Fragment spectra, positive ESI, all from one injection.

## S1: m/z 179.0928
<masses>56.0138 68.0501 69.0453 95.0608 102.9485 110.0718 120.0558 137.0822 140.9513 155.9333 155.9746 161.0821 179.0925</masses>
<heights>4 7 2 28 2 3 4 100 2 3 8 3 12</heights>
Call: Peaks explained: 137.0822 C6H9N4+, 120.0558 C6H6N3+, 95.0608 C5H7N2+, 68.0501 C4H6N+. Ion formula C8H11N4O+; adduct and structure open. Retention time: 14.2 min.

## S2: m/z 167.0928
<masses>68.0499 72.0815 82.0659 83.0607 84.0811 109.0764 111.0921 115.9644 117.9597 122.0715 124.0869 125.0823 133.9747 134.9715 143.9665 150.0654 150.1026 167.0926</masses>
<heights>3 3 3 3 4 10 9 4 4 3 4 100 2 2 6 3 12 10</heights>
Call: Fragment formulas: 125.0823 C5H9N4+, 111.0921 C6H11N2+, 109.0764 C6H9N2+. C7H11N4O+; most likely C7H10N4O as [M+H]+. No structure assigned. Retention time: 14.2 min.
Ranked candidates for C7H10N4O [M+H]+: 0.06 CC(=O)Nc1nc(C)nc(C)n1 (in silico); 0.05 CC(=O)Nc1nnc(C)c(C)n1 (in silico); 0.04 N-[6-(methylamino)pyrimidin-4-yl]acetamide, CNc1cc(NC(C)=O)ncn1; 0.85 something else

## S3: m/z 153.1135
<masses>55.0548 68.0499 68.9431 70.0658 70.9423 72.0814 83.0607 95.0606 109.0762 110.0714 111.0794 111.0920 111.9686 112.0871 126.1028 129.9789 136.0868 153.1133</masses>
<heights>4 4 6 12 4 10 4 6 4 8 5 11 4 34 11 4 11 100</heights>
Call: Fragments: 112.0871 C5H10N3+, 70.0658 C4H8N+. Ion formula C7H13N4+; adduct and structure open. Retention time: 14.3 min.

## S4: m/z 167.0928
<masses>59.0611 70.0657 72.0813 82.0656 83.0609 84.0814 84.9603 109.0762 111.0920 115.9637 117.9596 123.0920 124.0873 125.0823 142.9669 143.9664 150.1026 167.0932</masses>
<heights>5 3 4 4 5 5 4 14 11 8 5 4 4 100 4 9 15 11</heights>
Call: Peaks explained: 125.0823 C5H9N4+, 109.0762 C6H9N2+. C7H11N4O+; most likely C7H10N4O as [M+H]+. No structure assigned. Retention time: 14.3 min.

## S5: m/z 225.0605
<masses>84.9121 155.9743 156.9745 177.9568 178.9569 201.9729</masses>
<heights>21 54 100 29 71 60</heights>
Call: No confident match or formula. Retention time: 14.3 min.

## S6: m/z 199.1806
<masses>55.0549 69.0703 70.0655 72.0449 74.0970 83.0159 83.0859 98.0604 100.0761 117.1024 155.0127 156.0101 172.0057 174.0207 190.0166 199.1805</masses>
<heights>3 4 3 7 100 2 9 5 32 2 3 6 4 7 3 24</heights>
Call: Main product ions: 100.0761 C5H10NO+, 74.0970 C4H12N+. C11H23N2O+; most likely C11H22N2O as [M+H]+. No structure assigned. Class: Organic carbonic acids and derivatives. Retention time: 14.4 min.
Ranked candidates for C11H22N2O [M+H]+: 0.20 3-cyclohexyl-1,1-diethylurea, CCN(CC)C(=O)NC1CCCCC1; 0.80 something else

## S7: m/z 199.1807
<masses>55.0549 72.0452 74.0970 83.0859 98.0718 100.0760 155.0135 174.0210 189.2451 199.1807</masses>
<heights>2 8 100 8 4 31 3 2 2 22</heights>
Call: Fragment formulas: 100.0760 C5H10NO+, 74.0970 C4H12N+. C11H23N2O+; most likely C11H22N2O as [M+H]+. No structure assigned. Class: Organic carbonic acids and derivatives. Retention time: 14.7 min.
Ranked candidates for C11H22N2O [M+H]+: 0.20 3-cyclohexyl-1,1-diethylurea, CCN(CC)C(=O)NC1CCCCC1; 0.80 something else

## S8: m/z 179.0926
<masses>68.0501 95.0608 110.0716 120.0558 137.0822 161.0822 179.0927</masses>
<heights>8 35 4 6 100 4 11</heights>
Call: Fragments: 137.0822 C6H9N4+, 95.0608 C5H7N2+. Ion formula C8H11N4O+; adduct and structure open. Retention time: 14.8 min.

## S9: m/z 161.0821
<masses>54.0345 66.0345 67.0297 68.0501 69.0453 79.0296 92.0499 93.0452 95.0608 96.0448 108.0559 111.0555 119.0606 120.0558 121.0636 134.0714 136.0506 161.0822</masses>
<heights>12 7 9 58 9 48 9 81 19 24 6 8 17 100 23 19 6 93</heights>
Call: Fragments: 120.0558 C6H6N3+, 93.0452 C5H5N2+. Ion formula C8H9N4+; adduct and structure open. Retention time: 14.8 min.

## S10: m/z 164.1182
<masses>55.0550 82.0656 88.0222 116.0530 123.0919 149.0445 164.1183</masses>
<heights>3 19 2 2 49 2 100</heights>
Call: Ion formula C9H14N3+; adduct and structure open. Retention time: 14.8 min.

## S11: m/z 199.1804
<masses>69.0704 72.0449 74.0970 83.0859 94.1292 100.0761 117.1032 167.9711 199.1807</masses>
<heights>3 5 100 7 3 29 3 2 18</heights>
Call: Fragment formulas: 100.0761 C5H10NO+, 74.0970 C4H12N+. C11H23N2O+; most likely C11H22N2O as [M+H]+. No structure assigned. Class: Organic carbonic acids and derivatives. Retention time: 14.8 min.
Ranked candidates for C11H22N2O [M+H]+: 0.20 3-cyclohexyl-1,1-diethylurea, CCN(CC)C(=O)NC1CCCCC1; 0.80 something else

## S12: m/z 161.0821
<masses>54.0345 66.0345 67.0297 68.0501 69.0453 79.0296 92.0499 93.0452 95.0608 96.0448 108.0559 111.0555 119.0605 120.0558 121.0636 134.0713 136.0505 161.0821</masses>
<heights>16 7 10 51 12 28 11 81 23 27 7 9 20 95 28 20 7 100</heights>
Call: Main product ions: 120.0558 C6H6N3+, 93.0452 C5H5N2+. Ion formula C8H9N4+; adduct and structure open. Retention time: 14.8 min.

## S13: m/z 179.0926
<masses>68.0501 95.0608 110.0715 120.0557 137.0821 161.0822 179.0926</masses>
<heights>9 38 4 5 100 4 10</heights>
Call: Main product ions: 161.0822 C8H9N4+, 137.0821 C6H9N4+, 120.0557 C6H6N3+, 95.0608 C5H7N2+, 68.0501 C4H6N+. Ion formula C8H11N4O+; adduct and structure open. Retention time: 14.8 min.

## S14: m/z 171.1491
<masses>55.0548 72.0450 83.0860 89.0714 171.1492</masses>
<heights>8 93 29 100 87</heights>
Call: Main product ions: 89.0714 C3H9N2O+, 83.0860 C6H11+, 72.0450 C3H6NO+, 55.0548 C4H7+. C9H19N2O+; most likely C9H18N2O as [M+H]+. No structure assigned. Retention time: 14.9 min.
Ranked candidates for C9H18N2O [M+H]+: 0.19 3-Cyclohexyl-1,1-dimethylurea, CN(C)C(=O)NC1CCCCC1; 0.81 something else

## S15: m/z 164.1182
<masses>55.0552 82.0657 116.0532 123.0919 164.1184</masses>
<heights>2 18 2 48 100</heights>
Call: Ion formula C9H14N3+; adduct and structure open. Retention time: 14.9 min.

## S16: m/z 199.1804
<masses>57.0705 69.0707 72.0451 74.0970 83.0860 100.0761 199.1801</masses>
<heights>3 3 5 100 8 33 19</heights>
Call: Main product ions: 100.0761 C5H10NO+, 83.0860 C6H11+, 74.0970 C4H12N+, 72.0451 C3H6NO+. C11H23N2O+; most likely C11H22N2O as [M+H]+. No structure assigned. Class: Organic carbonic acids and derivatives. Retention time: 14.9 min.
Ranked candidates for C11H22N2O [M+H]+: 0.20 3-cyclohexyl-1,1-diethylurea, CCN(CC)C(=O)NC1CCCCC1; 0.80 something else

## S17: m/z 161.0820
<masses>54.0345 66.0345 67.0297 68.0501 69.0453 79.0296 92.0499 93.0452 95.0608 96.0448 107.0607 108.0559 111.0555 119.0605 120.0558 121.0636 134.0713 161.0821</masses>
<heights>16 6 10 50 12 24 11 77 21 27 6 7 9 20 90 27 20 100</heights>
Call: Fragments: 120.0558 C6H6N3+, 93.0452 C5H5N2+, 68.0501 C4H6N+. Ion formula C8H9N4+; adduct and structure open. Retention time: 14.9 min.

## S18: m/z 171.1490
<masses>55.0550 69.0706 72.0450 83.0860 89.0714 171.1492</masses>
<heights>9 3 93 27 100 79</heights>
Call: Assigned ions: 89.0714 C3H9N2O+, 72.0450 C3H6NO+. C9H19N2O+; most likely C9H18N2O as [M+H]+. No structure assigned. Retention time: 15.0 min.
Ranked candidates for C9H18N2O [M+H]+: 0.19 3-Cyclohexyl-1,1-dimethylurea, CN(C)C(=O)NC1CCCCC1; 0.81 something else

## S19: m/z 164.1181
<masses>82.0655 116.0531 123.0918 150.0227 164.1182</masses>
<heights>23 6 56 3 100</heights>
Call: Peaks explained: 123.0918 C7H11N2+, 82.0655 C5H8N+. Ion formula C9H14N3+; adduct and structure open. Retention time: 15.0 min.

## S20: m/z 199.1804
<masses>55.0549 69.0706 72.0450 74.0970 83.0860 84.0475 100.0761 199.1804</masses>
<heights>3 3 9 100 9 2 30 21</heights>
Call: Fragments: 100.0761 C5H10NO+, 83.0860 C6H11+, 74.0970 C4H12N+, 72.0450 C3H6NO+. C11H23N2O+; most likely C11H22N2O as [M+H]+. No structure assigned. Class: Organic carbonic acids and derivatives. Retention time: 15.0 min.
Ranked candidates for C11H22N2O [M+H]+: 0.20 3-cyclohexyl-1,1-diethylurea, CCN(CC)C(=O)NC1CCCCC1; 0.80 something else

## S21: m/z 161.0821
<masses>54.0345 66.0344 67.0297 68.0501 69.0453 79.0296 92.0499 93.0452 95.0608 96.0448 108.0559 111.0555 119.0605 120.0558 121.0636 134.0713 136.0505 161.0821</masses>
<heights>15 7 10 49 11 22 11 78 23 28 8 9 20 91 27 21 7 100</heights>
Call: Peaks explained: 120.0558 C6H6N3+, 93.0452 C5H5N2+, 68.0501 C4H6N+. Ion formula C8H9N4+; adduct and structure open. Retention time: 15.0 min.

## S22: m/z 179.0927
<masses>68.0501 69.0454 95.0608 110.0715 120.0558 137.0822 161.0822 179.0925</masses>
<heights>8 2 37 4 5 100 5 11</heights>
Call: Assigned ions: 137.0822 C6H9N4+, 95.0608 C5H7N2+. Ion formula C8H11N4O+; adduct and structure open. Retention time: 15.0 min.

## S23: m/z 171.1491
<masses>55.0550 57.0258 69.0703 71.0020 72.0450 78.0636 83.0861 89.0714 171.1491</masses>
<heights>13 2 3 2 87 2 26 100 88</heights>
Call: Peaks explained: 89.0714 C3H9N2O+, 72.0450 C3H6NO+. C9H19N2O+; most likely C9H18N2O as [M+H]+. No structure assigned. Retention time: 15.0 min.
Ranked candidates for C9H18N2O [M+H]+: 0.19 3-Cyclohexyl-1,1-dimethylurea, CN(C)C(=O)NC1CCCCC1; 0.81 something else

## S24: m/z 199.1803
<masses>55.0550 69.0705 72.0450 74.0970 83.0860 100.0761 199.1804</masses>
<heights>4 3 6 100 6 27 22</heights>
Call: Main product ions: 100.0761 C5H10NO+, 74.0970 C4H12N+. C11H23N2O+; most likely C11H22N2O as [M+H]+. No structure assigned. Class: Organic carbonic acids and derivatives. Retention time: 15.1 min.
Ranked candidates for C11H22N2O [M+H]+: 0.20 3-cyclohexyl-1,1-diethylurea, CCN(CC)C(=O)NC1CCCCC1; 0.80 something else

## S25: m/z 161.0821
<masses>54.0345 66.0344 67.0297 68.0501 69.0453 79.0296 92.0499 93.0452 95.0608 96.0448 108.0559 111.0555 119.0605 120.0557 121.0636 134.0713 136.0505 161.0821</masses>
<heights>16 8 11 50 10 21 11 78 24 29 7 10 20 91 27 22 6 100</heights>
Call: Assigned ions: 120.0557 C6H6N3+, 95.0608 C5H7N2+, 93.0452 C5H5N2+, 68.0501 C4H6N+. Ion formula C8H9N4+; adduct and structure open. Retention time: 15.1 min.

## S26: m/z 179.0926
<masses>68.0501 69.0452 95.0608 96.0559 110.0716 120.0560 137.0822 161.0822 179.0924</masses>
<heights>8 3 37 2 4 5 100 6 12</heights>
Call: Assigned ions: 137.0822 C6H9N4+, 95.0608 C5H7N2+. Ion formula C8H11N4O+; adduct and structure open. Retention time: 15.1 min.

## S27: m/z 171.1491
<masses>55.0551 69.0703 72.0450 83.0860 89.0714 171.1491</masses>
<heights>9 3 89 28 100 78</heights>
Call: Fragments: 89.0714 C3H9N2O+, 83.0860 C6H11+, 72.0450 C3H6NO+, 55.0551 C4H7+. C9H19N2O+; most likely C9H18N2O as [M+H]+. No structure assigned. Retention time: 15.1 min.
Ranked candidates for C9H18N2O [M+H]+: 0.19 3-Cyclohexyl-1,1-dimethylurea, CN(C)C(=O)NC1CCCCC1; 0.81 something else

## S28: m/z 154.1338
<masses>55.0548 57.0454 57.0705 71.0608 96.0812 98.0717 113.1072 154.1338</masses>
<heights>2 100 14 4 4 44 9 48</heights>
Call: Fragment formulas: 98.0717 C4H8N3+, 57.0705 C4H9+, 57.0454 C2H5N2+. C8H16N3+; most likely C8H15N3 as [M+H]+. No structure assigned. Retention time: 15.1 min.

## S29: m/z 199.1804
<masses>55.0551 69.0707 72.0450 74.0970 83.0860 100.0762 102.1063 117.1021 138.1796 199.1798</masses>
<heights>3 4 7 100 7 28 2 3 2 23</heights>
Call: Peaks explained: 100.0762 C5H10NO+, 83.0860 C6H11+, 74.0970 C4H12N+, 72.0450 C3H6NO+. C11H23N2O+; most likely C11H22N2O as [M+H]+. No structure assigned. Class: Organic carbonic acids and derivatives. Retention time: 15.2 min.
Ranked candidates for C11H22N2O [M+H]+: 0.20 3-cyclohexyl-1,1-diethylurea, CCN(CC)C(=O)NC1CCCCC1; 0.80 something else

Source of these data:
Source given for the study: environmental samples
Instrument: Q Exactive
Preparation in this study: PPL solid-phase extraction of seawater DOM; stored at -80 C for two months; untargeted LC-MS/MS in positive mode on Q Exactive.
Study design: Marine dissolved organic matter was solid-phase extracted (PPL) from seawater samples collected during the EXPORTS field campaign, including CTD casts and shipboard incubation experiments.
This injection: setting: CTD cast seawater; method: LC-MS/MS positive mode, Q Exactive; material: seawater dissolved organic matter (PPL extract)
Project: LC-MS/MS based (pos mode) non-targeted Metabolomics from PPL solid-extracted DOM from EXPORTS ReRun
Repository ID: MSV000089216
